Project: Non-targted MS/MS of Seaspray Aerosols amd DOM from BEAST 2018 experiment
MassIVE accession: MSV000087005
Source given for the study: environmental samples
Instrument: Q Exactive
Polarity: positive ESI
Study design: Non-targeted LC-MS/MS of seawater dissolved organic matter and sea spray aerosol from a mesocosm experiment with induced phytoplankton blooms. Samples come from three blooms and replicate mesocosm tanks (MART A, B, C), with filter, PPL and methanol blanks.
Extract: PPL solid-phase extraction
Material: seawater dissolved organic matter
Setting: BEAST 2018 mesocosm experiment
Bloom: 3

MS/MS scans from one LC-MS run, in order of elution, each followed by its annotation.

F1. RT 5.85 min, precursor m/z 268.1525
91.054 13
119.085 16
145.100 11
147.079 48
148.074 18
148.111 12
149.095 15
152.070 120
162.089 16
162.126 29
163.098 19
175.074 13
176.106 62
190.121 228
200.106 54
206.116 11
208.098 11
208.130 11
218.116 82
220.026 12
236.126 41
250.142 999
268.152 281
The ion is C14H22NO4+.
Assigned peaks: 268.152 C14H22NO4+ precursor; 250.142 C14H20NO3+ (H2O lost); 236.126 C13H18NO3+ (CH4O lost); 218.116 C13H16NO2+ (CH6O2 lost); 200.106 C13H14NO+ (CH8O3 lost); 190.121 C12H16NO+ (C2H6O3 lost); 176.106 C11H14NO+ (C3H8O3 lost); 152.070 C8H10NO2+ (C6H12O2 lost); 147.079 C10H11O+ (C4H11NO3 lost)

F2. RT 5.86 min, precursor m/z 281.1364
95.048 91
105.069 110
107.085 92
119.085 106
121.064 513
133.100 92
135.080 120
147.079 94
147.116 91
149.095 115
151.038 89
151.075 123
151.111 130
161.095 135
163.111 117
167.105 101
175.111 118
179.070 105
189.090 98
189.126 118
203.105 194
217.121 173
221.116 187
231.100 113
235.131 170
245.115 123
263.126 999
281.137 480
The ion is C15H21O5+.
Assigned peaks: 281.137 C15H21O5+ precursor; 263.126 C15H19O4+ (H2O lost); 245.115 C15H17O3+ (2 H2O lost); 235.131 C14H19O3+ (CH2O2 lost); 231.100 C14H15O3+ (CH6O2 lost); 221.116 C13H17O3+ (C2H4O2 lost); 217.121 C14H17O2+ (CH2O2 + H2O lost); 203.105 C13H15O2+ (C2H6O3 lost); 189.126 C13H17O+ (C2H4O4 lost); 189.090 C12H13O2+ (C3H8O3 lost); 179.070 C10H11O3+ (C5H10O2 lost); 175.111 C12H15O+ (C3H6O4 lost); 167.105 C10H15O2+ (C5H6O3 lost); 163.111 C11H15O+ (C4H6O4 lost); 161.095 C11H13O+ (C4H8O4 lost); 151.111 C10H15O+ (C5H6O4 lost); 151.075 C9H11O2+ (C6H10O3 lost); 151.038 C8H7O3+ (C7H14O2 lost); 149.095 C10H13O+ (C5H8O4 lost); 147.116 C11H15+ (C4H6O5 lost); 147.079 C10H11O+ (C5H10O4 lost); 135.080 C9H11O+ (C6H10O4 lost); 133.100 C10H13+ (C5H8O5 lost); 121.064 C8H9O+ (C7H12O4 lost); 119.085 C9H11+ (C6H10O5 lost); 107.085 C8H11+ (C7H10O5 lost); 105.069 C8H9+ (C7H12O5 lost); 95.048 C6H7O+ (C9H14O4 lost)

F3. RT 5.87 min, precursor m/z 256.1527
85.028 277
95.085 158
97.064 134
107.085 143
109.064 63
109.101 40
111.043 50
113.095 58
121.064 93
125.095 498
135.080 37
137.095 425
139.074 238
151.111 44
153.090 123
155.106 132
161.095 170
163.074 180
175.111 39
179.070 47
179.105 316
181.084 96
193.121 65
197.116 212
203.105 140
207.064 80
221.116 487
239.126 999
The ion is C13H22NO4+.
Assigned peaks: 239.126 C13H19O4+ (NH3 lost); 221.116 C13H17O3+ (H2O + NH3 lost); 203.105 C13H15O2+ (2 H2O + NH3 lost); 197.116 C11H17O3+ (C2H5NO lost); 193.121 C12H17O2+ (CH5NO2 lost); 181.084 C10H13O3+ (C3H9NO lost); 179.105 C11H15O2+ (C2H7NO2 lost); 179.070 C10H11O3+ (C3H11NO lost); 163.074 C10H11O2+ (C3H11NO2 lost); 161.095 C11H13O+ (C2H9NO3 lost); 155.106 C9H15O2+ (C4H7NO2 lost); 153.090 C9H13O2+ (C4H9NO2 lost); 151.111 C10H15O+ (C3H7NO3 lost); 139.074 C8H11O2+ (C5H11NO2 lost); 137.095 C9H13O+ (C4H9NO3 lost); 125.095 C8H13O+ (C5H9NO3 lost); 121.064 C8H9O+ (C5H13NO3 lost); 113.095 C7H13O+ (C6H9NO3 lost); 111.043 C6H7O2+ (C7H15NO2 lost); 109.101 C8H13+ (C5H9NO4 lost); 109.064 C7H9O+ (C6H13NO3 lost); 107.085 C8H11+ (C5H11NO4 lost); 97.064 C6H9O+ (C7H13NO3 lost); 95.085 C7H11+ (C6H11NO4 lost); 85.028 C4H5O2+ (C9H17NO2 lost)

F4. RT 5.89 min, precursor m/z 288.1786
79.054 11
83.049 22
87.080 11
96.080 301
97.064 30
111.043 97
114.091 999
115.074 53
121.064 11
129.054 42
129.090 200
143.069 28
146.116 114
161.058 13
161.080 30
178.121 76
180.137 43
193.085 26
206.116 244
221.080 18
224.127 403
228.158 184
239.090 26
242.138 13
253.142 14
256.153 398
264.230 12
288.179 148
C14H26NO5+; most likely C14H25NO5 as [M+H]+. No structure assigned. Likely class: Fatty Acyls.
Possible structures for C14H25NO5 [M+H]+ (probability): COC(=O)CCCCCNC(=O)CCCCCC(=O)O (in silico): 0.10; COC(=O)CCCCCNC(=O)CCCCC(=O)OC (in silico): 0.05; none of these: 0.85
Assigned peaks: 288.179 C14H26NO5+ precursor; 256.153 C13H22NO4+ (CH4O lost); 228.158 C12H22NO3+ (C2H4O2 lost); 224.127 C12H18NO3+ (C2H8O2 lost); 206.116 C12H16NO2+ (C2H10O3 lost); 180.137 C11H18NO+ (C3H8O4 lost); 178.121 C11H16NO+ (C3H10O4 lost); 146.116 C7H16NO2+ (C7H10O3 lost); 129.090 C7H13O2+ (C7H13NO3 lost); 129.054 C6H9O3+ (C8H17NO2 lost); 115.074 C6H11O2+ (C8H15NO3 lost); 114.091 C6H12NO+ (C8H14O4 lost); 111.043 C6H7O2+ (C8H19NO3 lost); 96.080 C6H10N+ (C8H16O5 lost)

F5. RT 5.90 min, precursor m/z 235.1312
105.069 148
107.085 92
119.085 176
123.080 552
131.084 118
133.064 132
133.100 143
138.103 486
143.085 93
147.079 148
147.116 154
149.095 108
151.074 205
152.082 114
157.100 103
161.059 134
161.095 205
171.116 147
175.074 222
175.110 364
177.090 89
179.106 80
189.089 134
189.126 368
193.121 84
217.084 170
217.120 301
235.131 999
The ion is C14H19O3+. Co-elutes with F2, which gives this ion as a fragment: possibly formed in the source.
Assigned peaks: 235.131 C14H19O3+ precursor; 217.120 C14H17O2+ (H2O lost); 193.121 C12H17O2+ (C2H2O lost); 189.126 C13H17O+ (CH2O2 lost); 189.089 C12H13O2+ (C2H6O lost); 179.106 C11H15O2+ (C3H4O lost); 177.090 C11H13O2+ (C3H6O lost); 175.110 C12H15O+ (C2H4O2 lost); 175.074 C11H11O2+ (C3H8O lost); 171.116 C13H15+ (CH2O2 + H2O lost); 161.095 C11H13O+ (C3H6O2 lost); 161.059 C10H9O2+ (C4H10O lost); 157.100 C12H13+ (C2H6O3 lost); 152.082 C9H12O2+•; 151.074 C9H11O2+ (C5H8O lost); 149.095 C10H13O+ (C4H6O2 lost); 147.116 C11H15+ (C3H4O3 lost); 147.079 C10H11O+ (C4H8O2 lost); 143.085 C11H11+ (C3H8O3 lost); 133.100 C10H13+ (C4H6O3 lost); 133.064 C9H9O+ (C5H10O2 lost); 131.084 C10H11+ (C4H8O3 lost); 123.080 C8H11O+ (C6H8O2 lost); 119.085 C9H11+ (C5H8O3 lost); 107.085 C8H11+ (C6H8O3 lost); 105.069 C8H9+ (C6H10O3 lost)

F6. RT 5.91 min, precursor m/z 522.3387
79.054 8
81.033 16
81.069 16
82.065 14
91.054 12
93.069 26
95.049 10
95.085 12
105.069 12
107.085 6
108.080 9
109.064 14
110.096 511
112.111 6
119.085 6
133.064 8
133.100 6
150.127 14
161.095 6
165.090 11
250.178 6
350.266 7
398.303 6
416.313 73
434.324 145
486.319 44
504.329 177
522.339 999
The ion is C29H48NO7+.
Assigned peaks: 522.339 C29H48NO7+ precursor; 504.329 C29H46NO6+ (H2O lost); 486.319 C29H44NO5+ (2 H2O lost); 434.324 C26H44NO4+ (C3H4O3 lost); 416.313 C26H42NO3+ (C3H6O4 lost); 110.096 C7H12N+; 93.069 C7H9+

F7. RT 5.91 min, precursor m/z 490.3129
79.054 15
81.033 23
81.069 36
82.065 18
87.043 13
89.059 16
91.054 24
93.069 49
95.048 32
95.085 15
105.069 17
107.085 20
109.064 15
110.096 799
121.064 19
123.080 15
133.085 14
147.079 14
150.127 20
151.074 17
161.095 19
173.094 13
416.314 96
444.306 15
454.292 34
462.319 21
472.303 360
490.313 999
The ion is C28H44NO6+.
Assigned peaks: 490.313 C28H44NO6+ precursor; 472.303 C28H42NO5+ (H2O lost); 454.292 C28H40NO4+ (2 H2O lost); 416.314 C26H42NO3+ (C2H2O3 lost); 110.096 C7H12N+; 95.048 C6H7O+; 93.069 C7H9+; 81.069 C6H9+

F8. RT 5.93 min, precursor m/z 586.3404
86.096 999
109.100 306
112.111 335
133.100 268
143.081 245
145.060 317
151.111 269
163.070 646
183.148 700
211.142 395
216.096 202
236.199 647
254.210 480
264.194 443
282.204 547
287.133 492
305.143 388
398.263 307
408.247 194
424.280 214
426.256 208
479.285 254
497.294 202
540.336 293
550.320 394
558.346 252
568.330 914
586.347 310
C27H48N5O9+; most likely C27H47N5O9 as [M+H]+. No structure assigned. Likely class: Peptidomimetics.
Assigned peaks: 586.347 C27H48N5O9+ precursor; 568.330 C27H46N5O8+ (H2O lost); 558.346 C26H48N5O8+ (CO lost); 550.320 C27H44N5O7+ (2 H2O lost); 540.336 C26H46N5O7+ (CH2O2 lost); 497.294 C24H41N4O7+ (C3H7NO2 lost); 408.247 C21H34N3O5+ (C6H14N2O4 lost); 398.263 C20H36N3O5+ (C7H12N2O4 lost); 305.143 C11H21N4O6+; 287.133 C11H19N4O5+; 282.204 C16H28NO3+; 264.194 C16H26NO2+; 254.210 C15H28NO2+; 236.199 C15H26NO+; 216.096 C8H14N3O4+; 211.142 C11H19N2O2+; 183.148 C10H19N2O+; 163.070 C5H11N2O4+; 151.111 C10H15O+; 145.060 C5H9N2O3+; 143.081 C6H11N2O2+; 133.100 C10H13+; 112.111 C7H14N+; 109.100 C8H13+; 86.096 C5H12N+

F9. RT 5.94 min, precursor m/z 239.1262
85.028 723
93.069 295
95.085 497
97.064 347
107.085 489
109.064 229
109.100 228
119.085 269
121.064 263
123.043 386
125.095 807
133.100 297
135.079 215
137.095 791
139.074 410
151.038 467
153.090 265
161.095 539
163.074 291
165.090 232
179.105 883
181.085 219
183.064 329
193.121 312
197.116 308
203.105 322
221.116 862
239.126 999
C13H19O4+; most likely C13H18O4 as [M+H]+. No structure assigned.
Assigned peaks: 239.126 C13H19O4+ precursor; 221.116 C13H17O3+ (H2O lost); 203.105 C13H15O2+ (2 H2O lost); 197.116 C11H17O3+ (C2H2O lost); 193.121 C12H17O2+ (CH2O2 lost); 183.064 C9H11O4+ (C4H8 lost); 181.085 C10H13O3+ (C3H6O lost); 179.105 C11H15O2+ (C2H4O2 lost); 165.090 C10H13O2+ (C3H6O2 lost); 163.074 C10H11O2+ (C3H8O2 lost); 161.095 C11H13O+ (C2H6O3 lost); 153.090 C9H13O2+ (C4H6O2 lost); 151.038 C8H7O3+ (C5H12O lost); 139.074 C8H11O2+ (C5H8O2 lost); 137.095 C9H13O+ (C4H6O3 lost); 135.079 C9H11O+ (C4H8O3 lost); 133.100 C10H13+ (C3H6O4 lost); 125.095 C8H13O+ (C5H6O3 lost); 123.043 C7H7O2+ (C6H12O2 lost); 121.064 C8H9O+ (C5H10O3 lost); 119.085 C9H11+ (C4H8O4 lost); 109.100 C8H13+ (C5H6O4 lost); 109.064 C7H9O+ (C6H10O3 lost); 107.085 C8H11+ (C5H8O4 lost); 97.064 C6H9O+ (C7H10O3 lost); 95.085 C7H11+ (C6H8O4 lost); 93.069 C7H9+ (C6H10O4 lost); 85.028 C4H5O2+ (C9H14O2 lost)

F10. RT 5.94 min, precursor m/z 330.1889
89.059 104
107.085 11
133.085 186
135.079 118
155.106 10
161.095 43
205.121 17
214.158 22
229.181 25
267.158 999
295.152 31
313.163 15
The ion is C16H28NO6+.
Assigned peaks: 267.158 C15H23O4+ (CH5NO2 lost); 161.095 C11H13O+ (C5H15NO5 lost); 135.079 C9H11O+ (C7H17NO5 lost); 133.085 C6H13O3+ (C10H15NO3 lost); 89.059 C4H9O2+

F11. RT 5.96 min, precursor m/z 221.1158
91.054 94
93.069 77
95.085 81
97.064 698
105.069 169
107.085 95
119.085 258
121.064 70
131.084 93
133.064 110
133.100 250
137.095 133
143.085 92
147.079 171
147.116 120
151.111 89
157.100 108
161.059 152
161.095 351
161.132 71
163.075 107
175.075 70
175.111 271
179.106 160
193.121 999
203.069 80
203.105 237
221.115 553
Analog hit: artemisinin | CC1CCC2C(C)C(=O)OC3OC4(C)CCC1C32OO4 | [M+H-2H2O]+ | delta -26.0157 | -C2H2. That gives C13H17O3+. The scaffold is a hypothesis. Possibly an in-source product of F9.
Assigned peaks: 221.115 C13H17O3+ precursor; 203.105 C13H15O2+ (H2O lost); 193.121 C12H17O2+ (CO lost); 179.106 C11H15O2+ (C2H2O lost); 175.111 C12H15O+ (CH2O2 lost); 163.075 C10H11O2+ (C3H6O lost); 161.095 C11H13O+ (C2H4O2 lost); 157.100 C12H13+ (CH2O2 + H2O lost); 151.111 C10H15O+ (C3H2O2 lost); 147.116 C11H15+ (C2H2O3 lost); 147.079 C10H11O+ (C3H6O2 lost); 143.085 C11H11+ (C2H6O3 lost); 133.100 C10H13+ (C3H4O3 lost); 133.064 C9H9O+ (C4H8O2 lost); 131.084 C10H11+ (C3H6O3 lost); 121.064 C8H9O+ (C5H8O2 lost); 119.085 C9H11+ (C4H6O3 lost); 107.085 C8H11+ (C5H6O3 lost); 105.069 C8H9+ (C5H8O3 lost); 97.064 C6H9O+ (C7H8O2 lost); 95.085 C7H11+ (C6H6O3 lost); 93.069 C7H9+ (C6H8O3 lost); 91.054 C7H7+ (C6H10O3 lost)

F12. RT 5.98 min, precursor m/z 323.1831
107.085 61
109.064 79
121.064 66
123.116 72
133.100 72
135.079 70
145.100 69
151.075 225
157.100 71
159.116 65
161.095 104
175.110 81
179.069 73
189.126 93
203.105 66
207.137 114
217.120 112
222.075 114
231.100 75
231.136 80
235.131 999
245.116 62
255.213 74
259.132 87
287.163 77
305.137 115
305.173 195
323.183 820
The ion is C18H27O5+.
Assigned peaks: 323.183 C18H27O5+ precursor; 305.173 C18H25O4+ (H2O lost); 287.163 C18H23O3+ (2 H2O lost); 259.132 C16H19O3+ (C2H8O2 lost); 245.116 C15H17O3+ (C3H10O2 lost); 235.131 C14H19O3+ (C4H8O2 lost); 231.136 C15H19O2+ (C3H8O3 lost); 217.120 C14H17O2+ (C4H10O3 lost); 207.137 C13H19O2+ (C5H8O3 lost); 203.105 C13H15O2+ (C5H12O3 lost); 189.126 C13H17O+ (C5H10O4 lost); 179.069 C10H11O3+ (C8H16O2 lost); 175.110 C12H15O+ (C6H12O4 lost); 161.095 C11H13O+ (C7H14O4 lost); 159.116 C12H15+ (C6H12O5 lost); 157.100 C12H13+ (C6H14O5 lost); 151.075 C9H11O2+ (C9H16O3 lost); 145.100 C11H13+ (C7H14O5 lost); 135.079 C9H11O+ (C9H16O4 lost); 133.100 C10H13+ (C8H14O5 lost); 123.116 C9H15+; 121.064 C8H9O+; 109.064 C7H9O+; 107.085 C8H11+

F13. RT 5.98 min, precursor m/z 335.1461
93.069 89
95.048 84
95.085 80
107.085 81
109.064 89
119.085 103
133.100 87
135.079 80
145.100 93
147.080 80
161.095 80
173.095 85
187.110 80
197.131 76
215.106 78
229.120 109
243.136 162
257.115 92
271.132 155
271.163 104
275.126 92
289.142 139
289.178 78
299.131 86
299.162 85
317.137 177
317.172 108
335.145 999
The ion is C18H23O6+.
Assigned peaks: 335.145 C18H23O6+ precursor; 317.137 C18H21O5+ (H2O lost); 289.142 C17H21O4+ (CH2O2 lost); 275.126 C16H19O4+ (C2H4O2 lost); 271.132 C17H19O3+ (CH2O2 + H2O lost); 257.115 C16H17O3+ (C2H6O3 lost); 243.136 C16H19O2+ (C2H4O4 lost); 229.120 C15H17O2+ (C3H6O4 lost); 197.131 C15H17+ (C3H6O6 lost); 187.110 C13H15O+ (C5H8O5 lost); 173.095 C12H13O+ (C6H10O5 lost); 161.095 C11H13O+ (C7H10O5 lost); 147.080 C10H11O+ (C8H12O5 lost); 145.100 C11H13+ (C7H10O6 lost); 135.079 C9H11O+; 133.100 C10H13+; 119.085 C9H11+; 109.064 C7H9O+; 107.085 C8H11+; 95.085 C7H11+; 95.048 C6H7O+; 93.069 C7H9+

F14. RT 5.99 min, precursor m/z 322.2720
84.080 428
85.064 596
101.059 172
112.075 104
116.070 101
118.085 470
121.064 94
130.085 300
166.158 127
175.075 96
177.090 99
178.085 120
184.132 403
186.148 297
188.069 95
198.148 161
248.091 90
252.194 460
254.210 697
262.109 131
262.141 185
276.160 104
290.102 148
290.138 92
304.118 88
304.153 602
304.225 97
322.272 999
The ion is C20H36NO2+.
Assigned peaks: 322.272 C20H36NO2+ precursor; 254.210 C15H28NO2+ (C5H8 lost); 252.194 C15H26NO2+ (C5H10 lost); 198.148 C11H20NO2+ (C9H16 lost); 186.148 C10H20NO2+ (C10H16 lost); 184.132 C10H18NO2+ (C10H18 lost); 177.090 C11H13O2+ (C9H23N lost); 166.158 C11H20N+ (C9H16O2 lost); 130.085 C6H12NO2+ (C14H24 lost); 121.064 C8H9O+; 118.085 C5H12NO2+; 116.070 C5H10NO2+; 112.075 C6H10NO+; 101.059 C5H9O2+; 85.064 C5H9O+; 84.080 C5H10N+

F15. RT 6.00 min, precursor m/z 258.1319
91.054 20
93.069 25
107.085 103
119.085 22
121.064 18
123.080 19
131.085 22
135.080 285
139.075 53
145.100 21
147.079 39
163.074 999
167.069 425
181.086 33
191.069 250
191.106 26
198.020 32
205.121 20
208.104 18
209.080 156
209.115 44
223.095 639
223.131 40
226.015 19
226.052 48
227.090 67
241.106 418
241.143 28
C12H20NO5+; most likely C12H16O5 as [M+NH4]+. No structure assigned.
Assigned peaks: 241.106 C12H17O5+ (NH3 lost); 227.090 C11H15O5+ (CH5N lost); 223.095 C12H15O4+ (H2O + NH3 lost); 209.080 C11H13O4+ (CH7NO lost); 191.069 C11H11O3+ (CH9NO2 lost); 167.069 C9H11O3+ (C3H9NO2 lost); 163.074 C10H11O2+ (C2H9NO3 lost); 139.075 C8H11O2+ (C4H9NO3 lost); 135.080 C9H11O+ (C3H9NO4 lost); 107.085 C8H11+ (C4H9NO5 lost)

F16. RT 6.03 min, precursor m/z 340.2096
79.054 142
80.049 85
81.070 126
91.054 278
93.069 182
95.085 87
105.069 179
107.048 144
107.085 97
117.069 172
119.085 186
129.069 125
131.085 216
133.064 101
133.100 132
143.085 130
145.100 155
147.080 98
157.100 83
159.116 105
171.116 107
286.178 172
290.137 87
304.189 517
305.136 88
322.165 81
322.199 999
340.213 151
The ion is C18H30NO5+.
Assigned peaks: 340.213 C18H30NO5+ precursor; 322.199 C18H28NO4+ (H2O lost); 304.189 C18H26NO3+ (2 H2O lost); 286.178 C18H24NO2+ (3 H2O lost); 171.116 C13H15+ (C5H15NO5 lost); 159.116 C12H15+ (C6H15NO5 lost); 157.100 C12H13+ (C6H17NO5 lost); 147.080 C10H11O+ (C8H19NO4 lost); 145.100 C11H13+ (C7H17NO5 lost); 143.085 C11H11+ (C7H19NO5 lost); 133.100 C10H13+; 133.064 C9H9O+; 131.085 C10H11+; 129.069 C10H9+; 119.085 C9H11+; 117.069 C9H9+; 107.085 C8H11+; 107.048 C7H7O+; 105.069 C8H9+; 95.085 C7H11+; 93.069 C7H9+; 91.054 C7H7+; 81.070 C6H9+; 80.049 C5H6N+; 79.054 C6H7+

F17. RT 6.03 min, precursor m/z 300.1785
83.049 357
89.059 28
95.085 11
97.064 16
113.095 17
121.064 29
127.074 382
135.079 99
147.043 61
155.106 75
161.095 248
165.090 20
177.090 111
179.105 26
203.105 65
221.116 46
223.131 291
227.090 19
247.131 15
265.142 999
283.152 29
The ion is C15H26NO5+.
Assigned peaks: 265.142 C15H21O4+ (H2O + NH3 lost); 223.131 C13H19O3+ (C2H7NO2 lost); 221.116 C13H17O3+ (C2H9NO2 lost); 203.105 C13H15O2+ (C2H11NO3 lost); 161.095 C11H13O+ (C4H13NO4 lost); 155.106 C9H15O2+ (C6H11NO3 lost); 147.043 C9H7O2+ (C6H19NO3 lost); 135.079 C9H11O+ (C6H15NO4 lost); 127.074 C7H11O2+ (C8H15NO3 lost); 83.049 C5H7O+

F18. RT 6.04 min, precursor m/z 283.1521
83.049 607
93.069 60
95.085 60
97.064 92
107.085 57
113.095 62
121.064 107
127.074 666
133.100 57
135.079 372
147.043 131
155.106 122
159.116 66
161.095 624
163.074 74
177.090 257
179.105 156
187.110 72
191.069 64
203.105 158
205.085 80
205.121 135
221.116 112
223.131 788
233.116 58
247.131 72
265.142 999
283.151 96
The ion is C15H23O5+.
Assigned peaks: 283.151 C15H23O5+ precursor; 265.142 C15H21O4+ (H2O lost); 247.131 C15H19O3+ (2 H2O lost); 233.116 C14H17O3+ (CH6O2 lost); 223.131 C13H19O3+ (C2H4O2 lost); 221.116 C13H17O3+ (C2H6O2 lost); 205.121 C13H17O2+ (C2H6O3 lost); 205.085 C12H13O3+ (C3H10O2 lost); 203.105 C13H15O2+ (C2H8O3 lost); 187.110 C13H15O+ (C2H8O4 lost); 179.105 C11H15O2+ (C4H8O3 lost); 177.090 C11H13O2+ (C4H10O3 lost); 163.074 C10H11O2+ (C5H12O3 lost); 161.095 C11H13O+ (C4H10O4 lost); 159.116 C12H15+ (C3H8O5 lost); 155.106 C9H15O2+ (C6H8O3 lost); 147.043 C9H7O2+ (C6H16O3 lost); 135.079 C9H11O+ (C6H12O4 lost); 133.100 C10H13+ (C5H10O5 lost); 127.074 C7H11O2+ (C8H12O3 lost); 121.064 C8H9O+ (C7H14O4 lost); 113.095 C7H13O+ (C8H10O4 lost); 107.085 C8H11+ (C7H12O5 lost); 97.064 C6H9O+ (C9H14O4 lost); 95.085 C7H11+ (C8H12O5 lost); 93.069 C7H9+ (C8H14O5 lost); 83.049 C5H7O+

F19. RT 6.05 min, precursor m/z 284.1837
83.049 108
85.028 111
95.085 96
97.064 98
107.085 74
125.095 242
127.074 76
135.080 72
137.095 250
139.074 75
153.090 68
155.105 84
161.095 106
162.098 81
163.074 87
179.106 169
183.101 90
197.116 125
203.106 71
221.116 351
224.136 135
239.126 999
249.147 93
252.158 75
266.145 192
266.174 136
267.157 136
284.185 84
Level 4: C15H26NO4+.
Assigned peaks: 284.185 C15H26NO4+ precursor; 267.157 C15H23O4+ (NH3 lost); 266.174 C15H24NO3+ (H2O lost); 252.158 C14H22NO3+ (CH4O lost); 249.147 C15H21O3+ (H2O + NH3 lost); 239.126 C13H19O4+ (C2H7N lost); 221.116 C13H17O3+ (C2H9NO lost); 203.106 C13H15O2+ (C2H11NO2 lost); 197.116 C11H17O3+ (C4H9NO lost); 183.101 C10H15O3+ (C5H11NO lost); 179.106 C11H15O2+ (C4H11NO2 lost); 155.105 C9H15O2+ (C6H11NO2 lost); 153.090 C9H13O2+ (C6H13NO2 lost); 139.074 C8H11O2+ (C7H15NO2 lost); 137.095 C9H13O+ (C6H13NO3 lost); 135.080 C9H11O+ (C6H15NO3 lost); 127.074 C7H11O2+ (C8H15NO2 lost); 125.095 C8H13O+ (C7H13NO3 lost); 107.085 C8H11+ (C7H15NO4 lost); 97.064 C6H9O+ (C9H17NO3 lost); 95.085 C7H11+ (C8H15NO4 lost); 85.028 C4H5O2+ (C11H21NO2 lost); 83.049 C5H7O+

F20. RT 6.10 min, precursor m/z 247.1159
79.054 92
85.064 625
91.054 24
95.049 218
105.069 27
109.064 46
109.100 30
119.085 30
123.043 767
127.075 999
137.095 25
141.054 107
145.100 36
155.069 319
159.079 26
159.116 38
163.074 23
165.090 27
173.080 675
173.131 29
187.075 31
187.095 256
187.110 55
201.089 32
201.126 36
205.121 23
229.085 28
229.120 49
C11H19O6+; most likely C11H18O6 as [M+H]+. No structure assigned.
Possible structures for C11H18O6 [M+H]+ (probability): dimethyl 4-acetyloxyheptanedioate, COC(=O)CCC(CCC(=O)OC)OC(C)=O: 0.08; COC(=O)CCCC(CC(=O)OC)OC(C)=O (in silico): 0.08; trimethyl pentane-1,2,5-tricarboxylate, COC(=O)CCCC(CC(=O)OC)C(=O)OC: 0.04; dimethyl (2S,4S)-2-acetyloxy-4-methylhexanedioate, COC(=O)CC(C)CC(OC(C)=O)C(=O)OC: 0.03; COC(=O)C(CCCCOC(C)=O)C(=O)OC (in silico): 0.03; none of these: 0.74
Assigned peaks: 187.095 C9H15O4+ (C2H4O2 lost); 173.080 C8H13O4+ (C3H6O2 lost); 155.069 C8H11O3+ (C3H8O3 lost); 141.054 C7H9O3+ (C4H10O3 lost); 127.075 C7H11O2+ (C4H8O4 lost); 123.043 C7H7O2+ (C4H12O4 lost); 109.064 C7H9O+ (C4H10O5 lost); 95.049 C6H7O+ (C5H12O5 lost); 85.064 C5H9O+ (C6H10O5 lost); 79.054 C6H7+ (C5H12O6 lost)

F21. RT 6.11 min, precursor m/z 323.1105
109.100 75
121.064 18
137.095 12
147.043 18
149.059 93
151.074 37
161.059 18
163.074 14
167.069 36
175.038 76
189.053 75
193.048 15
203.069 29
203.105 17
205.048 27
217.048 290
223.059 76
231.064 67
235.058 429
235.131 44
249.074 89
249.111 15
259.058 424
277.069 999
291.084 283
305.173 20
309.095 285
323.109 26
The ion is C16H19O7+.
Assigned peaks: 323.109 C16H19O7+ precursor; 309.095 C15H17O7+ (CH2 lost); 291.084 C15H15O6+ (CH4O lost); 277.069 C14H13O6+ (C2H6O lost); 259.058 C14H11O5+ (C2H8O2 lost); 249.074 C13H13O5+ (C3H6O2 lost); 235.131 C14H19O3+ (C2O4 lost); 235.058 C12H11O5+ (C4H8O2 lost); 231.064 C13H11O4+ (C3H8O3 lost); 223.059 C11H11O5+ (C5H8O2 lost); 217.048 C12H9O4+ (C4H10O3 lost); 189.053 C11H9O3+ (C5H10O4 lost); 175.038 C10H7O3+ (C6H12O4 lost); 149.059 C9H9O2+ (C7H10O5 lost); 109.100 C8H13+

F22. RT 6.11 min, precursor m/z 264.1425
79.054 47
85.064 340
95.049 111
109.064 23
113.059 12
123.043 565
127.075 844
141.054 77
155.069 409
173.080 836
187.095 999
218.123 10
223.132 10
The ion is C11H22NO6+.
Assigned peaks: 187.095 C9H15O4+ (C2H7NO2 lost); 173.080 C8H13O4+ (C3H9NO2 lost); 155.069 C8H11O3+ (C3H11NO3 lost); 141.054 C7H9O3+ (C4H13NO3 lost); 127.075 C7H11O2+ (C4H11NO4 lost); 123.043 C7H7O2+ (C4H15NO4 lost); 95.049 C6H7O+ (C5H15NO5 lost); 85.064 C5H9O+ (C6H13NO5 lost); 79.054 C6H7+ (C5H15NO6 lost)
